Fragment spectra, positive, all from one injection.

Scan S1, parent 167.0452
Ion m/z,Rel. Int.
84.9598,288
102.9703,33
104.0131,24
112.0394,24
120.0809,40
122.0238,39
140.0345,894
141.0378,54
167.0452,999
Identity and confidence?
Ion C7H7N2O3+, likely [M+H]+ of C7H6N2O3; structure open. RT 0.8 min.
Peak formulas, by exact mass: 167.0452 precursor; 140.0345 C6H6NO3+ loss of HCN; 122.0238 C6H4NO2+ loss of CH3NO
Structure candidates for C7H6N2O3 [M+H]+, most likely first: 6-carbamoylpyridine-2-carboxylic acid, NC(=O)c1cccc(C(=O)O)n1 0.12; 2-carbamoylpyridine-4-carboxylic acid, NC(=O)c1cc(C(=O)O)ccn1 0.08; other 0.80

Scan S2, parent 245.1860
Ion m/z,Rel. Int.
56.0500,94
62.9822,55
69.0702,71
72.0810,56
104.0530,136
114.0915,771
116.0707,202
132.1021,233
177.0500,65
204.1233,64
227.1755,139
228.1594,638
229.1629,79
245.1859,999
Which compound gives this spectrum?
Ion C12H25N2O3+, likely [M+H]+ of C12H24N2O3; structure open. RT 0.8 min.
Peak formulas, by exact mass: 245.1859 precursor; 228.1594 C12H22NO3+ loss of NH3; 227.1755 C12H23N2O2+ loss of H2O; 132.1021 C6H14NO2+; 116.0707 C5H10NO2+; 114.0915 C6H12NO+; 72.0810 C4H10N+; 69.0702 C5H9+; 56.0500 C3H6N+

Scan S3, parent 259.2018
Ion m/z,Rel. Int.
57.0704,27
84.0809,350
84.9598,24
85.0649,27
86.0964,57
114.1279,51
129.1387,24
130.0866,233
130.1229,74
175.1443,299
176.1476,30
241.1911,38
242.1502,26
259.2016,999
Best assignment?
Ion C13H27N2O3+, likely [M+H]+ of C13H26N2O3; structure open. Likely class: Carboxylic acids and derivatives. RT 0.9 min.
Peak formulas, by exact mass: 259.2016 precursor; 241.1911 C13H25N2O2+ loss of H2O; 175.1443 C8H19N2O2+ loss of C5H8O; 130.1229 C7H16NO+; 130.0866 C6H12NO2+; 129.1387 C7H17N2+; 114.1279 C7H16N+; 86.0964 C5H12N+; 85.0649 C5H9O+; 84.0809 C5H10N+; 57.0704 C4H9+
Structure candidates for C13H26N2O3 [M+H]+, most likely first: 6-(dimethylamino)-2-(pentanoylamino)hexanoic acid, CCCCC(=O)NC(CCCCN(C)C)C(=O)O 0.28; other 0.72

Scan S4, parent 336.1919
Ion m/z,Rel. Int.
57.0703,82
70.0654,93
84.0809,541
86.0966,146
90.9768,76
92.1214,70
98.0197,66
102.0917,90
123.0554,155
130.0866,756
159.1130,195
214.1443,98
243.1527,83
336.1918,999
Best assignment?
Ion C17H26N3O4+, likely [M+H]+ of C17H25N3O4; structure open. RT 0.9 min.
Peak formulas, by exact mass: 336.1918 precursor; 214.1443 C11H20NO3+; 159.1130 C7H15N2O2+; 130.0866 C6H12NO2+; 123.0554 C6H7N2O+; 102.0917 C5H12NO+; 86.0966 C5H12N+; 84.0809 C5H10N+; 70.0654 C4H8N+; 57.0703 C4H9+

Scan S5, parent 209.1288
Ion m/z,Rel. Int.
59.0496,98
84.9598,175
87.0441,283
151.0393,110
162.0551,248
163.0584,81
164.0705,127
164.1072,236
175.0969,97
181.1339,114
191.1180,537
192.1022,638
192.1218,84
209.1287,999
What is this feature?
Composition C11H17N2O2+; not identified further. RT 1.0 min.
Peak formulas, by exact mass: 209.1287 precursor; 192.1022 C11H14NO2+ loss of NH3; 191.1180 C11H15N2O+ loss of H2O; 181.1339 C10H17N2O+ loss of CO; 164.1072 C10H14NO+ loss of CH3NO; 164.0705 C9H10NO2+ loss of C2H7N; 87.0441 C4H7O2+; 59.0496 C3H7O+

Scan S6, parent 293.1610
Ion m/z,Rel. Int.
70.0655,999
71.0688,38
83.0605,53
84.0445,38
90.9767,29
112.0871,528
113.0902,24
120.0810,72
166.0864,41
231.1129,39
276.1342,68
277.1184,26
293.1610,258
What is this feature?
Ion formula probably C14H21N4O3+. RT 1.0 min.
Peak formulas, by exact mass: 293.1610 precursor; 276.1342 C14H18N3O3+ loss of NH3; 166.0864 C9H12NO2+; 120.0810 C8H10N+; 112.0871 C5H10N3+; 83.0605 C4H7N2+; 70.0655 C4H8N+

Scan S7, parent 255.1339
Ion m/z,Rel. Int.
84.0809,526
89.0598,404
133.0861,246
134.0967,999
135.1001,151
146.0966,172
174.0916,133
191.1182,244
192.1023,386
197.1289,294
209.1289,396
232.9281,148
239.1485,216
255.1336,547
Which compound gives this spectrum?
Composition C12H19N2O4+; not identified further. RT 1.1 min.
Peak formulas, by exact mass: 255.1336 precursor; 209.1289 C11H17N2O2+ loss of CH2O2; 197.1289 C10H17N2O2+ loss of C2H2O2; 192.1023 C11H14NO2+ loss of CH5NO2; 191.1182 C11H15N2O+ loss of CH2O2 + H2O; 174.0916 C11H12NO+ loss of CH7NO3; 146.0966 C10H12N+; 134.0967 C9H12N+; 133.0861 C6H13O3+; 89.0598 C4H9O2+; 84.0809 C5H10N+

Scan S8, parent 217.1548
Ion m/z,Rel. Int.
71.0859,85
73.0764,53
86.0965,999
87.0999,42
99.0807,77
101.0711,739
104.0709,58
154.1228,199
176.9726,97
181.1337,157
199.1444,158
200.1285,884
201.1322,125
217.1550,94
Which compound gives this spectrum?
Ion C10H21N2O3+, likely [M+H]+ of C10H20N2O3; structure open. RT 1.1 min.
Peak formulas, by exact mass: 217.1550 precursor; 200.1285 C10H18NO3+ loss of NH3; 199.1444 C10H19N2O2+ loss of H2O; 181.1337 C10H17N2O+ loss of 2 H2O; 154.1228 C9H16NO+ loss of CH5NO2; 104.0709 C4H10NO2+; 101.0711 C4H9N2O+; 99.0807 C6H11O+; 86.0965 C5H12N+; 73.0764 C3H9N2+; 71.0859 C5H11+
Structure candidates for C10H20N2O3 [M+H]+, most likely first: CCCCCC(=O)NC(CCN)C(=O)O (in silico) 0.21; other 0.79

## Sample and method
Organism or sample type: Homo sapiens
Instrument: Q Exactive
Preparation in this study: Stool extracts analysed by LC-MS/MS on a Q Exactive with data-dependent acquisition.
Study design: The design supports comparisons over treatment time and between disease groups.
Material: feces
Time: week 2
Clinical group: ulcerative colitis
Data set: Untargeted Metabolomics Samples UCSD
